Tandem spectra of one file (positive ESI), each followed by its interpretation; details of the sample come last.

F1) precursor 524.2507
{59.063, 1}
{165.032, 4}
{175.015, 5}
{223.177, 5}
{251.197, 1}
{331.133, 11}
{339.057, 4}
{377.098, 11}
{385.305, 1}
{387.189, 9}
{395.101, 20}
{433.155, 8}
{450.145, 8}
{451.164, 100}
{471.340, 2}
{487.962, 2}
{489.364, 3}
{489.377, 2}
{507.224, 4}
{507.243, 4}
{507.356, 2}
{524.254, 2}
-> Unassigned. RT 0.9 min.

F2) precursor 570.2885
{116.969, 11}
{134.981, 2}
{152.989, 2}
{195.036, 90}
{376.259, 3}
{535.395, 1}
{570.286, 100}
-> No confident match or formula. RT 0.6 min.

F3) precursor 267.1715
{57.072, 2}
{80.975, 7} (H2O3P+)
{98.984, 100} (H4O4P+)
{116.979, 1}
{155.048, 26} (C4H12O4P+)
{211.109, 23} (C8H20O4P+ (*OP(=O)(OCCCC)OCCCC))
{267.174, 26} (C12H28O4P+ (precursor))
-> C12H27O4P, seen as [M+H]+; assigned to Tributyl phosphate, CCCCOP(=O)(OCCCC)OCCCC. Class: Organic phosphoric acids and derivatives. RT 1.2 min.
Chance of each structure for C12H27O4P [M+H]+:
0.92 Tributyl phosphate, CCCCOP(=O)(OCCCC)OCCCC
0.08 none of these

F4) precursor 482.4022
{89.060, 9}
{133.086, 17}
{177.114, 12}
{209.026, 3}
{225.050, 4}
{239.150, 3} (C10H23O6+)
{281.062, 2}
{283.040, 5}
{283.175, 76} (C12H27O7+)
{357.071, 4}
{362.015, 3}
{383.326, 8}
{465.366, 4}
{465.384, 21} (C25H53O7+)
{465.456, 2}
{482.402, 100} (C25H56NO7+ (precursor))
-> Likely formula C25H52O7 ([M+NH4]+, ion C25H56NO7+). Class: Organooxygen compounds. RT 0.1 min.
Chance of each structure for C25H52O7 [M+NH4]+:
0.20 CCCCCCCCCCCCCOCCOCCOCCOCCOCCOCCO
0.10 CCCCCCCCCCCC(C)OCCOCCOCCOCCOCCOCCO (in silico)
0.70 none of these

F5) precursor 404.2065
{69.036, 4}
{77.039, 1}
{79.055, 1}
{83.050, 2}
{93.071, 4} (C7H9+)
{105.071, 45} (C8H9+)
{111.045, 2}
{119.049, 2}
{121.065, 33} (C8H9O+)
{129.055, 6} (C6H9O3+)
{147.065, 7} (C6H11O4+)
{267.122, 19} (C14H19O5+)
{281.102, 4}
{369.169, 3}
{387.181, 100} (C22H27O6+)
{404.203, 22} (C22H30NO6+ (precursor))
-> Likely formula C22H26O6 ([M+NH4]+, ion C22H30NO6+). RT 0.5 min.
Chance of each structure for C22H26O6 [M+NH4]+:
0.47 Cc1ccc(C2OC3COC(c4ccc(C)cc4)OC3C(C(O)CO)O2)cc1
0.06 Cc1cccc(C2OC3COC(c4cccc(C)c4)OC3C(C(O)CO)O2)c1
0.05 Cc1ccccc1C1OC2COC(c3ccccc3C)OC2C(C(O)CO)O1
0.04 Cc1ccc(C2OCC(C3OC(c4ccc(C)cc4)OC3C(O)CO)O2)cc1
0.38 none of these

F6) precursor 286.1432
{69.073, 1}
{112.077, 2}
{115.055, 22} (C9H7+)
{135.044, 18} (C8H7O2+)
{143.050, 14} (C10H7O+)
{151.099, 1}
{159.043, 3} (C10H7O2+)
{171.045, 12} (C11H7O2+)
{173.061, 5} (C11H9O2+ (*C=CC=Cc1ccc2c(c1)OCO2))
{201.055, 86} (C12H9O3+ (*C(=O)C=CC=Cc1ccc2c(c1)OCO2))
{209.119, 2}
{251.129, 1}
{269.213, 1}
{286.146, 100} (C17H20NO3+ (precursor))
-> [M+H]+ of Piperine (C17H19NO3); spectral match. O=C(C=CC=Cc1ccc2c(c1)OCO2)N1CCCCC1. Belongs to Alkaloids and derivatives. RT 0.6 min.

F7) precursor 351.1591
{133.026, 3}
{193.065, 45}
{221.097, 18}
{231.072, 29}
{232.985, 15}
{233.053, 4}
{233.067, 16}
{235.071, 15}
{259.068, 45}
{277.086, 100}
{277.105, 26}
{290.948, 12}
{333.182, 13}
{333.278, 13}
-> Unknown. RT 1.0 min.

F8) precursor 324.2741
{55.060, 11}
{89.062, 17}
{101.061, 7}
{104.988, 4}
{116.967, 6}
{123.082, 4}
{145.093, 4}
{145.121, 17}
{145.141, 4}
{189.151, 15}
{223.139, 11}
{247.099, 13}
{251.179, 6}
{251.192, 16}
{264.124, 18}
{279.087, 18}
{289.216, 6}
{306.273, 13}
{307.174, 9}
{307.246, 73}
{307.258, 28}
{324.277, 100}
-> Not annotated. RT 0.9 min.

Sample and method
Organism or sample type: Homo sapiens
Sample: material: fasted plasma; clinical group: bipolar disorder (type I); method: positive mode QTOF
Project: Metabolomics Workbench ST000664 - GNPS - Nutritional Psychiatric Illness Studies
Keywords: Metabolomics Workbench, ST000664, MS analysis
